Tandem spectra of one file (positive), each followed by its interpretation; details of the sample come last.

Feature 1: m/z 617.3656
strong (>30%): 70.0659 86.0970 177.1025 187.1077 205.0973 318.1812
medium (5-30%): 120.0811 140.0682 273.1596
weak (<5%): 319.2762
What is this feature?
Likely formula C31H48N6O7 ([M+H]+, ion C31H49N6O7+). Class: Polypeptides. RT 3.6 min.
Peak formulas, by exact mass: m/z 70.0659 C4H8N+ | m/z 86.0970 C5H12N+ | m/z 120.0811 C8H10N+ | m/z 177.1025 C10H13N2O+ | m/z 187.1077 C8H15N2O3+ | m/z 205.0973 C11H13N2O2+ | m/z 273.1596 C16H21N2O2+ | m/z 318.1812 C17H24N3O3+ | m/z 319.2762 C20H35N2O+

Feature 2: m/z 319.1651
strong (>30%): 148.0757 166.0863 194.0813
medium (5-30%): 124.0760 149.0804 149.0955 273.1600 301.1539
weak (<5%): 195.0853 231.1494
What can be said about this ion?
Likely formula C17H22N2O4 ([M+H]+, ion C17H23N2O4+). RT 3.6 min.
Peak formulas, by exact mass: m/z 124.0760 C7H10NO+ | m/z 148.0757 C9H10NO+ | m/z 149.0955 C10H13O+ | m/z 166.0863 C9H12NO2+ | m/z 194.0813 C10H12NO3+ | m/z 231.1494 C14H19N2O+ loss of C3H4O3 | m/z 273.1600 C16H21N2O2+ loss of CH2O2 | m/z 301.1539 C17H21N2O3+ loss of H2O

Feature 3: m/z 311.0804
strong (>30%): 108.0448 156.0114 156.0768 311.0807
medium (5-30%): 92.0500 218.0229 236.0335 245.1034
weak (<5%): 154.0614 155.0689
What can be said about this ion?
[M+H]+, C12H14N4O4S, COc1cc(NS(=O)(=O)c2ccc(N)cc2)nc(OC)n1, Sulfadimethoxine [level 2] The spectrum does not separate it from Sulfadoxine (COc1ncnc(NS(=O)(=O)c2ccc(N)cc2)c1OC). Class: Benzene and substituted derivatives. RT 3.6 min.
Peak formulas, by exact mass: m/z 92.0500 C6H6N+ | m/z 108.0448 C6H6NO+ | m/z 154.0614 C6H8N3O2+ | m/z 156.0114 C6H6NO2S+ | m/z 156.0768 C6H10N3O2+ | m/z 218.0229 C6H8N3O4S+ loss of C6H7N | m/z 245.1034 C12H13N4O2+ loss of H2O2S | m/z 311.0807 C12H15N4O4S+ precursor

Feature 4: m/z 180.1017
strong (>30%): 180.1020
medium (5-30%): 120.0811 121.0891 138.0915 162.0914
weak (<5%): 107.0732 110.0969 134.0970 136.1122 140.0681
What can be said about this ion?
The ion is C10H14NO2+. RT 3.7 min.
Peak formulas, by exact mass: m/z 110.0969 C7H12N+ loss of C3H2O2 | m/z 120.0811 C8H10N+ loss of C2H4O2 | m/z 121.0891 C8H11N+• | m/z 134.0970 C9H12N+ loss of CH2O2 | m/z 136.1122 C9H14N+ loss of CO2 | m/z 138.0915 C8H12NO+ loss of C2H2O | m/z 162.0914 C10H12NO+ loss of H2O | m/z 180.1020 C10H14NO2+ precursor

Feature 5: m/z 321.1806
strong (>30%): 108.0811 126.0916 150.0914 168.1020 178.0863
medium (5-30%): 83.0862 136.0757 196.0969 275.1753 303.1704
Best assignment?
Likely formula C17H24N2O4 ([M+H]+, ion C17H25N2O4+). RT 3.7 min.
Peak formulas, by exact mass: m/z 83.0862 C6H11+ | m/z 108.0811 C7H10N+ | m/z 126.0916 C7H12NO+ | m/z 136.0757 C8H10NO+ | m/z 150.0914 C9H12NO+ | m/z 168.1020 C9H14NO2+ | m/z 178.0863 C10H12NO2+ | m/z 196.0969 C10H14NO3+ | m/z 275.1753 C16H23N2O2+ loss of CH2O2 | m/z 303.1704 C17H23N2O3+ loss of H2O

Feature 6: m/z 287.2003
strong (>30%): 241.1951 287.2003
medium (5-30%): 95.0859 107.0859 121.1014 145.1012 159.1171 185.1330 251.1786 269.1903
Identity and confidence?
The ion is C19H27O2+. RT 3.7 min.
Peak formulas, by exact mass: m/z 95.0859 C7H11+ | m/z 107.0859 C8H11+ | m/z 121.1014 C9H13+ | m/z 145.1012 C11H13+ | m/z 159.1171 C12H15+ | m/z 185.1330 C14H17+ | m/z 241.1951 C18H25+ loss of CH2O2 | m/z 269.1903 C19H25O+ loss of H2O | m/z 287.2003 C19H27O2+ precursor

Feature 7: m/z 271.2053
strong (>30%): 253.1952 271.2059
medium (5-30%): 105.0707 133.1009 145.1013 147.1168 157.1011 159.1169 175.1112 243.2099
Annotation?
The ion is C19H27O+. Class: Steroids and steroid derivatives. RT 3.8 min.
Peak formulas, by exact mass: m/z 105.0707 C8H9+ | m/z 133.1009 C10H13+ | m/z 145.1013 C11H13+ | m/z 147.1168 C11H15+ | m/z 157.1011 C12H13+ | m/z 159.1169 C12H15+ | m/z 175.1112 C12H15O+ loss of C7H12 | m/z 253.1952 C19H25+ loss of H2O | m/z 271.2059 C19H27O+ precursor

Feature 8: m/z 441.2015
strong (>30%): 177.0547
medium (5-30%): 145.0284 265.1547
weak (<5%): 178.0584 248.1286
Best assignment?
Diferuloyl putrescine, C24H28N2O6, [M+H]+, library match (level 2). SMILES COc1cc(C=CC(=O)NCCCCNC(=O)C=Cc2ccc(O)c(OC)c2)ccc1O. Belongs to Phenols. RT 3.8 min.
Peak formulas, by exact mass: m/z 145.0284 C9H5O2+ | m/z 177.0547 C10H9O3+ feruloyl acylium | m/z 248.1286 C14H18NO3+ (piece *CCCCNC(=O)C=Cc1ccc(O)c(OC)c1) | m/z 265.1547 C14H21N2O3+ (piece *NCCCCNC(=O)C=Cc1ccc(O)c(OC)c1)

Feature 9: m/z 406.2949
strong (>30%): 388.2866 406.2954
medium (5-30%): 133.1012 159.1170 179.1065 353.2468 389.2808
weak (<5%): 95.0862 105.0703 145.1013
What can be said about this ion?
The ion is C24H40NO4+. Class: Steroids and steroid derivatives. RT 3.8 min.
Peak formulas, by exact mass: m/z 95.0862 C7H11+ | m/z 105.0703 C8H9+ | m/z 133.1012 C10H13+ | m/z 145.1013 C11H13+ | m/z 159.1170 C12H15+ | m/z 179.1065 C11H15O2+ | m/z 353.2468 C24H33O2+ loss of 2 H2O + NH3 | m/z 388.2866 C24H38NO3+ loss of H2O | m/z 406.2954 C24H40NO4+ precursor

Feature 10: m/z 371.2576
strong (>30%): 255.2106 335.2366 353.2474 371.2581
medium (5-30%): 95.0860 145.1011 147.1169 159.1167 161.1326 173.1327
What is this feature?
The ion is C24H35O3+. Class: Steroids and steroid derivatives. RT 3.9 min.
Peak formulas, by exact mass: m/z 95.0860 C7H11+ | m/z 145.1011 C11H13+ | m/z 147.1169 C11H15+ | m/z 159.1167 C12H15+ | m/z 161.1326 C12H17+ | m/z 173.1327 C13H17+ | m/z 255.2106 C19H27+ | m/z 335.2366 C24H31O+ loss of 2 H2O | m/z 353.2474 C24H33O2+ loss of H2O | m/z 371.2581 C24H35O3+ precursor

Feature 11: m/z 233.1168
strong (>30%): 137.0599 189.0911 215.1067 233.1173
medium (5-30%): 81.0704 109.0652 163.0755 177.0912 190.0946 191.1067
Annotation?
The ion is C14H17O3+. RT 3.9 min.
Peak formulas, by exact mass: m/z 81.0704 C6H9+ | m/z 109.0652 C7H9O+ | m/z 137.0599 C8H9O2+ loss of C6H8O | m/z 163.0755 C10H11O2+ loss of C4H6O | m/z 177.0912 C11H13O2+ loss of C3H4O | m/z 189.0911 C12H13O2+ loss of C2H4O | m/z 191.1067 C12H15O2+ loss of C2H2O | m/z 215.1067 C14H15O2+ loss of H2O | m/z 233.1173 C14H17O3+ precursor

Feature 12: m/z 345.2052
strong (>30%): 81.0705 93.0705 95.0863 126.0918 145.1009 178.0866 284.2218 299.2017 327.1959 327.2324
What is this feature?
The ion is C21H29O4+. RT 3.9 min.
Peak formulas, by exact mass: m/z 81.0705 C6H9+ | m/z 93.0705 C7H9+ | m/z 95.0863 C7H11+ | m/z 145.1009 C11H13+ | m/z 299.2017 C20H27O2+ loss of CH2O2 | m/z 327.1959 C21H27O3+ loss of H2O

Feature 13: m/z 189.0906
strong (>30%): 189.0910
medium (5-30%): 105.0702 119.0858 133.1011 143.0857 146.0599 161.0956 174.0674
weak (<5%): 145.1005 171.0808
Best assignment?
The ion is C12H13O2+. RT 3.9 min.
Peak formulas, by exact mass: m/z 105.0702 C8H9+ loss of C4H4O2 | m/z 119.0858 C9H11+ loss of C3H2O2 | m/z 133.1011 C10H13+ loss of C2O2 | m/z 143.0857 C11H11+ loss of CH2O2 | m/z 145.1005 C11H13+ loss of CO2 | m/z 161.0956 C11H13O+ loss of CO | m/z 171.0808 C12H11O+ loss of H2O | m/z 174.0674 C11H10O2+• | m/z 189.0910 C12H13O2+ precursor

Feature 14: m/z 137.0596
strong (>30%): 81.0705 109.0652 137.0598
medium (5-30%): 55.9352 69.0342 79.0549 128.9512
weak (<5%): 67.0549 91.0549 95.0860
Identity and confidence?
The ion is C8H9O2+. Co-elutes with scan 11, which gives this ion as a fragment: possibly formed in the source. RT 3.9 min.
Peak formulas, by exact mass: m/z 67.0549 C5H7+ loss of C3H2O2 | m/z 69.0342 C4H5O+ loss of C4H4O | m/z 79.0549 C6H7+ loss of C2H2O2 | m/z 81.0705 C6H9+ loss of C2O2 | m/z 91.0549 C7H7+ loss of CH2O2 | m/z 109.0652 C7H9O+ loss of CO | m/z 137.0598 C8H9O2+ precursor

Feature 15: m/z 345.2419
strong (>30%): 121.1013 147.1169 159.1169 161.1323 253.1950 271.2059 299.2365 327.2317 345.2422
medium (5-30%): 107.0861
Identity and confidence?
The ion is C22H33O3+. RT 3.9 min.
Peak formulas, by exact mass: m/z 107.0861 C8H11+ | m/z 121.1013 C9H13+ | m/z 147.1169 C11H15+ | m/z 159.1169 C12H15+ | m/z 161.1323 C12H17+ | m/z 253.1950 C19H25+ loss of C3H8O3 | m/z 271.2059 C19H27O+ loss of C3H6O2 | m/z 299.2365 C21H31O+ loss of CH2O2 | m/z 327.2317 C22H31O2+ loss of H2O | m/z 345.2422 C22H33O3+ precursor
Chance of each structure: Dinorhyocholic acid, CC(C(=O)O)C1CCC2C3C(O)C(O)C4CC(O)CCC4(C)C3CCC12C as [M+H-2H2O]+: 17% | CC1C(=O)OC2CC3C4CCC5CC6OC6CC5(C)C4CCC3(C)C21 as [M+H]+: 9% | CC1C(=O)OC2CC3C4CCC5CC(O)C(O)CC5(C)C4CCC3(C)C21 as [M+H-H2O]+: 7% | CC(C(=O)O)C1CCC2C3CC(=O)C45CC4CCC5(C)C3CCC12C as [M+H]+: 4% | CC1C(=O)OC2CC3C4CCC5CC(=O)CCC5(C)C4CCC3(C)C21 as [M+H]+: 4% | something else: 59%

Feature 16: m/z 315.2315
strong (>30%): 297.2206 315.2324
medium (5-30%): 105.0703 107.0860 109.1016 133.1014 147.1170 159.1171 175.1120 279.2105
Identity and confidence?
The ion is C21H31O2+. Class: Steroids and steroid derivatives. RT 4.0 min.
Peak formulas, by exact mass: m/z 105.0703 C8H9+ | m/z 107.0860 C8H11+ | m/z 109.1016 C8H13+ | m/z 133.1014 C10H13+ | m/z 147.1170 C11H15+ | m/z 159.1171 C12H15+ | m/z 175.1120 C12H15O+ | m/z 279.2105 C21H27+ loss of 2 H2O | m/z 297.2206 C21H29O+ loss of H2O | m/z 315.2324 C21H31O2+ precursor

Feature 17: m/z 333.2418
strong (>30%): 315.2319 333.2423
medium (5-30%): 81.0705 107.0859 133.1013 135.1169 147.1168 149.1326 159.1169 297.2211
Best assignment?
The ion is C21H33O3+. Class: Steroids and steroid derivatives. RT 4.0 min.
Peak formulas, by exact mass: m/z 81.0705 C6H9+ | m/z 107.0859 C8H11+ | m/z 133.1013 C10H13+ | m/z 135.1169 C10H15+ | m/z 147.1168 C11H15+ | m/z 149.1326 C11H17+ | m/z 159.1169 C12H15+ | m/z 297.2211 C21H29O+ loss of 2 H2O | m/z 315.2319 C21H31O2+ loss of H2O | m/z 333.2423 C21H33O3+ precursor

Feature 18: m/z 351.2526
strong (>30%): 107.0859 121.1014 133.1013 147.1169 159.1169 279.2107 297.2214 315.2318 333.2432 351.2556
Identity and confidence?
Likely formula C21H34O4 ([M+H]+, ion C21H35O4+). Class: Steroids and steroid derivatives. RT 4.0 min.
Peak formulas, by exact mass: m/z 107.0859 C8H11+ | m/z 121.1014 C9H13+ | m/z 133.1013 C10H13+ | m/z 147.1169 C11H15+ | m/z 159.1169 C12H15+ | m/z 279.2107 C21H27+ loss of H8O4 | m/z 297.2214 C21H29O+ loss of 3 H2O | m/z 315.2318 C21H31O2+ loss of 2 H2O | m/z 333.2432 C21H33O3+ loss of H2O | m/z 351.2556 C21H35O4+ precursor
Chance of each structure for C21H34O4 [M+H]+: 3alpha,20alpha,21-Trihydroxy-5beta-pregnane-11-one, CC12CC(=O)C3C(CCC4CC(O)CCC43C)C1CCC2C(O)CO: 30% | Pregnanetriolone, CC(O)C1(O)CCC2C3CCC4CC(O)CCC4(C)C3C(=O)CC21C: 7% | something else: 63%

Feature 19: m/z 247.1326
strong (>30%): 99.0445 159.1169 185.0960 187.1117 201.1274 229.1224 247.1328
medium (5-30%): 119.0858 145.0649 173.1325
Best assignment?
The ion is C15H19O3+. RT 4.0 min.
Peak formulas, by exact mass: m/z 99.0445 C5H7O2+ | m/z 119.0858 C9H11+ | m/z 145.0649 C10H9O+ | m/z 159.1169 C12H15+ loss of C3H4O3 | m/z 173.1325 C13H17+ loss of C2H2O3 | m/z 185.0960 C13H13O+ loss of C2H6O2 | m/z 187.1117 C13H15O+ loss of C2H4O2 | m/z 201.1274 C14H17O+ loss of CH2O2 | m/z 229.1224 C15H17O2+ loss of H2O | m/z 247.1328 C15H19O3+ precursor

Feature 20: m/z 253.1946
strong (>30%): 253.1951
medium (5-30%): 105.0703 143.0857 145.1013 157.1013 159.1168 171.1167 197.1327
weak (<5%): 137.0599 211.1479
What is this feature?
The ion is C19H25+. RT 4.0 min.
Peak formulas, by exact mass: m/z 105.0703 C8H9+ | m/z 143.0857 C11H11+ | m/z 145.1013 C11H13+ | m/z 157.1013 C12H13+ loss of C7H12 | m/z 159.1168 C12H15+ loss of C7H10 | m/z 171.1167 C13H15+ loss of C6H10 | m/z 197.1327 C15H17+ loss of C4H8 | m/z 211.1479 C16H19+ loss of C3H6 | m/z 253.1951 C19H25+ precursor
Chance of each structure: Dehydroepiandrosterone, CC12CCC3C(CC=C4CC(O)CCC43C)C1CCC2=O as [M+H-2H2O]+: 45% | Cc1ccc2c(c1)C(O)CC1C2CCC2(C)CCCC12 as [M+H-H2O]+: 3% | something else: 52%

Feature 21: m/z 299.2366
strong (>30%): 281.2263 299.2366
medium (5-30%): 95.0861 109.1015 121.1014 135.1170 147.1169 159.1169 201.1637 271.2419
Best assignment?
The ion is C21H31O+. Class: Steroids and steroid derivatives. RT 4.0 min.
Peak formulas, by exact mass: m/z 95.0861 C7H11+ | m/z 109.1015 C8H13+ | m/z 121.1014 C9H13+ | m/z 135.1170 C10H15+ | m/z 147.1169 C11H15+ | m/z 159.1169 C12H15+ | m/z 201.1637 C15H21+ loss of C6H10O | m/z 271.2419 C20H31+ loss of CO | m/z 281.2263 C21H29+ loss of H2O | m/z 299.2366 C21H31O+ precursor

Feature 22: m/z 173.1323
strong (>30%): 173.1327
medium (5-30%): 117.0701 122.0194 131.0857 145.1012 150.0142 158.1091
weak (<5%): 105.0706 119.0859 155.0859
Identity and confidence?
The ion is C13H17+. RT 4.0 min.
Peak formulas, by exact mass: m/z 105.0706 C8H9+ loss of C5H8 | m/z 117.0701 C9H9+ loss of C4H8 | m/z 119.0859 C9H11+ loss of C4H6 | m/z 131.0857 C10H11+ loss of C3H6 | m/z 145.1012 C11H13+ loss of C2H4 | m/z 158.1091 C12H14+• | m/z 173.1327 C13H17+ precursor
Chance of each structure: 4,6,7-trimethyl-1,2,3,4-tetrahydronaphthalen-1-ol, Cc1cc2c(cc1C)C(O)CCC2C as [M+H-H2O]+: 10% | 2,2,4,7-tetramethyl-1,3-dihydroinden-1-ol, Cc1ccc(C)c2c1CC(C)(C)C2O as [M+H-H2O]+: 4% | 1,1,6-Trimethyl-1,2-dihydronaphthalene, Cc1ccc2c(c1)C=CCC2(C)C as [M+H]+: 3% | something else: 83%

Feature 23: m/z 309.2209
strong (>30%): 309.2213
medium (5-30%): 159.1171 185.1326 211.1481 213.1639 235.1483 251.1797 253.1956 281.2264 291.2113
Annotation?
The ion is C22H29O+. RT 4.0 min.
Peak formulas, by exact mass: m/z 159.1171 C12H15+ | m/z 185.1326 C14H17+ | m/z 211.1481 C16H19+ loss of C6H10O | m/z 213.1639 C16H21+ loss of C6H8O | m/z 235.1483 C18H19+ loss of C4H10O | m/z 251.1797 C19H23+ loss of C3H6O | m/z 253.1956 C19H25+ loss of C3H4O | m/z 281.2264 C21H29+ loss of CO | m/z 291.2113 C22H27+ loss of H2O | m/z 309.2213 C22H29O+ precursor

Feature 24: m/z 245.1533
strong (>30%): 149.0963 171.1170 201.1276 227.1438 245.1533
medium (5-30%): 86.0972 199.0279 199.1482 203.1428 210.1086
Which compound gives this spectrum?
The ion is best explained as C16H21O2+. RT 4.1 min.
Peak formulas, by exact mass: m/z 149.0963 C10H13O+ loss of C6H8O | m/z 171.1170 C13H15+ loss of C3H6O2 | m/z 199.1482 C15H19+ loss of CH2O2 | m/z 201.1276 C14H17O+ loss of C2H4O | m/z 203.1428 C14H19O+ loss of C2H2O | m/z 227.1438 C16H19O+ loss of H2O | m/z 245.1533 C16H21O2+ precursor

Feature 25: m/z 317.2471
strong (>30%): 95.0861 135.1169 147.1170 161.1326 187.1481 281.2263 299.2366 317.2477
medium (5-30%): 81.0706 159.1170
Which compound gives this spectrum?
Likely formula C21H32O2 ([M+H]+, ion C21H33O2+). Class: Steroids and steroid derivatives. RT 4.1 min.
Peak formulas, by exact mass: m/z 81.0706 C6H9+ | m/z 95.0861 C7H11+ | m/z 135.1169 C10H15+ | m/z 147.1170 C11H15+ | m/z 159.1170 C12H15+ | m/z 161.1326 C12H17+ | m/z 187.1481 C14H19+ | m/z 281.2263 C21H29+ loss of 2 H2O | m/z 299.2366 C21H31O+ loss of H2O | m/z 317.2477 C21H33O2+ precursor
Chance of each structure: CC(=O)C1=CCC2C3CCC4CC(O)CCC4(C)C3CCC12C as [M+H]+: 23% | CC(=O)C1(O)CCC2C3CCC4CC(O)CCC4(C)C3CCC21C as [M+H-H2O]+: 5% | 3alpha,12alpha-Dihydroxy-5beta-pregnan-20-one, CC(=O)C1CCC2C3CCC4CC(O)CCC4(C)C3CC(O)C12C as [M+H-H2O]+: 3% | something else: 69%

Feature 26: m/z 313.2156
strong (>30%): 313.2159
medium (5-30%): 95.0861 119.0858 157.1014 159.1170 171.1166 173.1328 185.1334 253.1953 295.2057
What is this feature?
The ion is C21H29O2+. RT 4.1 min.
Peak formulas, by exact mass: m/z 95.0861 C7H11+ | m/z 119.0858 C9H11+ | m/z 157.1014 C12H13+ | m/z 159.1170 C12H15+ | m/z 171.1166 C13H15+ | m/z 173.1328 C13H17+ | m/z 185.1334 C14H17+ | m/z 253.1953 C19H25+ loss of C2H4O2 | m/z 295.2057 C21H27O+ loss of H2O | m/z 313.2159 C21H29O2+ precursor

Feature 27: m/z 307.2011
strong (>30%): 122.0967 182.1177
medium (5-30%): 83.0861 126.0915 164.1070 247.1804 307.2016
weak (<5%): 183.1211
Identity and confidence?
Best ion formula, uncertain: C17H27N2O3+. RT 4.1 min.
Peak formulas, by exact mass: m/z 83.0861 C6H11+ | m/z 122.0967 C8H12N+ | m/z 126.0915 C7H12NO+ | m/z 164.1070 C10H14NO+ | m/z 182.1177 C10H16NO2+ | m/z 247.1804 C15H23N2O+ loss of C2H4O2 | m/z 307.2016 C17H27N2O3+ precursor

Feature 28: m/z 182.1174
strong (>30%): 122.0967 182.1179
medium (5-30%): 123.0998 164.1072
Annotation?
The ion is C10H16NO2+. RT 4.1 min.
Peak formulas, by exact mass: m/z 122.0967 C8H12N+ loss of C2H4O2 | m/z 164.1072 C10H14NO+ loss of H2O | m/z 182.1179 C10H16NO2+ precursor

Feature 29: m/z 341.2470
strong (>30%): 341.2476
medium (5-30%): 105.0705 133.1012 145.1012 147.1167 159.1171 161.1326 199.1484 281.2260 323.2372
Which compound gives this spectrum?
Likely formula C23H36O4 ([M+H-2H2O]+, ion C23H33O2+). Class: Steroids and steroid derivatives. RT 4.1 min.
Peak formulas, by exact mass: m/z 105.0705 C8H9+ | m/z 133.1012 C10H13+ | m/z 145.1012 C11H13+ | m/z 147.1167 C11H15+ | m/z 159.1171 C12H15+ | m/z 161.1326 C12H17+ | m/z 199.1484 C15H19+ | m/z 281.2260 C21H29+ loss of C2H4O2 | m/z 323.2372 C23H31O+ loss of H2O | m/z 341.2476 C23H33O2+ precursor
Chance of each structure for C23H36O4 [M+H-2H2O]+: CC(CC(=O)O)C1CCC2C3C=CC4CC(O)CCC4(C)C3CC(O)C12C: 8% | CC(CC(=O)O)C1C=CC2C3C(O)CC4CC(O)CCC4(C)C3CCC12C (in silico): 3% | something else: 89%

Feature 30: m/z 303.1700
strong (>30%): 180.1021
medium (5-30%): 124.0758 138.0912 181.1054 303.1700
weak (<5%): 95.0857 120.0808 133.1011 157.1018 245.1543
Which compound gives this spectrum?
Best ion formula, uncertain: C17H23N2O3+. RT 4.2 min.
Peak formulas, by exact mass: m/z 95.0857 C7H11+ | m/z 124.0758 C7H10NO+ | m/z 138.0912 C8H12NO+ | m/z 180.1021 C10H14NO2+ | m/z 245.1543 C16H21O2+ loss of CH2N2O | m/z 303.1700 C17H23N2O3+ precursor

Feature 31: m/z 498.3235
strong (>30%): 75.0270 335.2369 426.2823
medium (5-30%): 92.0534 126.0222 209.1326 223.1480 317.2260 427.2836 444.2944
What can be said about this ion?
Likely formula C27H47NO5S ([M+H]+, ion C27H48NO5S+). Class: Steroids and steroid derivatives. RT 4.2 min.
Peak formulas, by exact mass: m/z 75.0270 C3H7S+ | m/z 92.0534 C3H10NS+ | m/z 126.0222 C2H8NO3S+ | m/z 209.1326 C16H17+ | m/z 223.1480 C17H19+ | m/z 317.2260 C24H29+ | m/z 335.2369 C24H31O+ | m/z 426.2823 C27H40NOS+ loss of H8O4 | m/z 444.2944 C27H42NO2S+ loss of 3 H2O
Chance of each structure for C27H47NO5S [M+H]+: CSCCNC(=O)CCC(C)C1CCC2C3C(O)C(O)C4CC(O)CCC4(C)C3CC(O)C12C (in silico): 14% | CSCCNC(=O)CCC(C)C1CCC2C3C(O)CC4(O)CC(O)CCC4(C)C3CC(O)C12C (in silico): 3% | something else: 83%

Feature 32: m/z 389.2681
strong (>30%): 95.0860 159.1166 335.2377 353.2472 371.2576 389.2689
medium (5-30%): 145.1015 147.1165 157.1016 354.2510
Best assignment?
The ion is C24H37O4+. Class: Steroids and steroid derivatives. RT 4.2 min.
Peak formulas, by exact mass: m/z 95.0860 C7H11+ | m/z 145.1015 C11H13+ | m/z 147.1165 C11H15+ | m/z 157.1016 C12H13+ | m/z 159.1166 C12H15+ | m/z 335.2377 C24H31O+ loss of 3 H2O | m/z 353.2472 C24H33O2+ loss of 2 H2O | m/z 371.2576 C24H35O3+ loss of H2O | m/z 389.2689 C24H37O4+ precursor

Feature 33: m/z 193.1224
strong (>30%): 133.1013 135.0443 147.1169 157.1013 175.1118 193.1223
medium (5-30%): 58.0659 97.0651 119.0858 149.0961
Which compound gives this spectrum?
The ion is C12H17O2+. RT 4.2 min.
Peak formulas, by exact mass: m/z 97.0651 C6H9O+ loss of C6H8O | m/z 119.0858 C9H11+ loss of C3H6O2 | m/z 133.1013 C10H13+ loss of C2H4O2 | m/z 135.0443 C8H7O2+ loss of C4H10 | m/z 147.1169 C11H15+ loss of CH2O2 | m/z 149.0961 C10H13O+ loss of C2H4O | m/z 157.1013 C12H13+ loss of 2 H2O | m/z 175.1118 C12H15O+ loss of H2O | m/z 193.1223 C12H17O2+ precursor

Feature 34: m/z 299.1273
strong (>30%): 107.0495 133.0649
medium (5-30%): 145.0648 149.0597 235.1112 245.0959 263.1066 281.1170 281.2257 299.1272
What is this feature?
Enterolactone, C18H18O4, [M+H]+, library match (level 2). SMILES O=C1OCC(Cc2cccc(O)c2)C1Cc1cccc(O)c1. Compound class: Lignans, neolignans and related compounds > Furanoid lignans. RT 4.2 min.
Peak formulas, by exact mass: m/z 107.0495 C7H7O+ (piece *Cc1cccc(O)c1) | m/z 133.0649 C9H9O+ | m/z 145.0648 C10H9O+ | m/z 149.0597 C9H9O2+ | m/z 235.1112 C17H15O+ loss of CH2O2 + H2O | m/z 245.0959 C18H13O+ loss of 3 H2O | m/z 263.1066 C18H15O2+ loss of 2 H2O | m/z 281.1170 C18H17O3+ loss of H2O | m/z 299.1272 C18H19O4+ precursor

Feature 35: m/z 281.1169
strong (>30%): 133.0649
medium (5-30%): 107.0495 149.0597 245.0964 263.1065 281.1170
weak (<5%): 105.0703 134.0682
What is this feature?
The ion is C18H17O3+. Class: Furanoid lignans. RT 4.2 min.
Peak formulas, by exact mass: m/z 107.0495 C7H7O+ | m/z 133.0649 C9H9O+ | m/z 149.0597 C9H9O2+ | m/z 245.0964 C18H13O+ loss of 2 H2O | m/z 263.1065 C18H15O2+ loss of H2O | m/z 281.1170 C18H17O3+ precursor
Chance of each structure for C18H18O4 [M+H-H2O]+: Enterolactone, O=C1OCC(Cc2cccc(O)c2)C1Cc1cccc(O)c1: 30% | something else: 70%

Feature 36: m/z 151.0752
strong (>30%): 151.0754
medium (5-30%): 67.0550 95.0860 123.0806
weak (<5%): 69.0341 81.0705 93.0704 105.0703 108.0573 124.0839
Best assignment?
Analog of 4-Methylcatechol (Cc1ccc(O)c(O)c1); mass difference +26.0157, +C2H2. 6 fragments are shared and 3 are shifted. Likely C9H10O2, observed as [M+H]+. Most simply C2H2 more (two carbons and a double bond), position undetermined. The scaffold is a hypothesis. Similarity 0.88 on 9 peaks. RT 4.3 min.
Peak formulas, by exact mass: m/z 67.0550 C5H7+ loss of C4H4O2 | m/z 69.0341 C4H5O+ loss of C5H6O | m/z 81.0705 C6H9+ loss of C3H2O2 | m/z 93.0704 C7H9+ loss of C2H2O2 | m/z 95.0860 C7H11+ loss of C2O2 | m/z 105.0703 C8H9+ loss of CH2O2 | m/z 123.0806 C8H11O+ loss of CO | m/z 151.0754 C9H11O2+ precursor

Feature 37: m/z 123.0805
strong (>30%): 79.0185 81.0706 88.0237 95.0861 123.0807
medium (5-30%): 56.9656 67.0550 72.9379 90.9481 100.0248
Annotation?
Likely formula C8H10O ([M+H]+, ion C8H11O+). RT 4.3 min.
Peak formulas, by exact mass: m/z 67.0550 C5H7+ loss of C3H4O | m/z 79.0185 C5H3O+ loss of C3H8 | m/z 81.0706 C6H9+ loss of C2H2O | m/z 95.0861 C7H11+ loss of CO | m/z 123.0807 C8H11O+ precursor

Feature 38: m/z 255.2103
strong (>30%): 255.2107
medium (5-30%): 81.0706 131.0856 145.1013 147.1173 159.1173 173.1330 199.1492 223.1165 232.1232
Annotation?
The ion is C19H27+. Class: Steroids and steroid derivatives. RT 4.3 min.
Peak formulas, by exact mass: m/z 81.0706 C6H9+ | m/z 131.0856 C10H11+ | m/z 145.1013 C11H13+ | m/z 147.1173 C11H15+ | m/z 159.1173 C12H15+ loss of C7H12 | m/z 173.1330 C13H17+ loss of C6H10 | m/z 199.1492 C15H19+ loss of C4H8 | m/z 255.2107 C19H27+ precursor

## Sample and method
Organism or sample type: Rattus norvegicus
Acquired on: Q Exactive
Strain: Sprague Dawley
Sleep: ad libitum
Extract: methanol-water methanol-water (1:1)
Time: time point 4
Material: feces
Method: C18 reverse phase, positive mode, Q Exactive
Treatment: control diet
Latitude and longitude as deposited: 42.06 N, 87.67 W
Project: ONR Primary - Stool and Plasma
Keywords: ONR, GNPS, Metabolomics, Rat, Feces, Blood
